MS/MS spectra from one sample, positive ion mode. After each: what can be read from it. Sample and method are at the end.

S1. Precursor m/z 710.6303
368.3421   137
369.3530   154
370.3553   182
411.3471   2157 C25H47O4+
437.3625   677 C27H49O4+
439.3795   1232 C27H51O4+
465.3948   1138 C29H53O4+
467.4105   668 C29H55O4+
493.4253   3369 C31H57O4+
521.4584   2512 C33H61O4+
549.4891   595 C35H65O4+
689.5751   4895
693.6044   130
710.6307   10000 C43H84NO6+ precursor
Annotation?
[M+NH4]+ of TG 40:1, C43H80O6 (rule-based lipid annotation). Eluted at 9.1 min.

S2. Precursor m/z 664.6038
133.0997   219
135.1156   281
145.1012   494 C11H13+
147.1176   410 C11H15+
159.1171   630 C12H15+
161.1309   396
173.1323   268
199.1476   203
213.1629   228
241.1983   210
264.2697   1373 C18H34N+
322.3128   353
367.2602   1016 C25H35O2+
367.3361   10000 C27H43+
369.3520   7061 C27H45+
496.2662   287
608.3930   412
628.6343   396
646.6458   4180
647.5663   752
664.5978   1963 C45H78NO2+ precursor
Which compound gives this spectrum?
Fragments are those of a cholesteryl ester. Mass fits CE 18:3, C45H74O2, as [M+NH4]+. Eluted at 9.1 min.

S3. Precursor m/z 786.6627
184.0733   938
465.3964   250
489.3939   759 C31H53O4+
491.4094   325 C31H55O4+
549.4852   614 C35H65O4+
575.5072   320 C37H67O4+
577.5177   994 C37H69O4+
597.4902   238 C39H65O4+
599.5027   765 C39H67O4+
711.5662   241
715.5880   811 C45H79O6+
735.5652   1255
751.5768   547
751.6553   734
752.5767   299
752.6636   582
752.6962   268
769.6321   467 C49H85O6+
771.6016   1172
780.5540   541
780.6754   2023
786.6533   10000 C49H88NO6+ precursor
Best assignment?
Lipid: TG 46:5 (C49H84O6, [M+NH4]+). Eluted at 9.2 min.

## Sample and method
Method: QTOF positive mode
Run type: pooled QC
Study: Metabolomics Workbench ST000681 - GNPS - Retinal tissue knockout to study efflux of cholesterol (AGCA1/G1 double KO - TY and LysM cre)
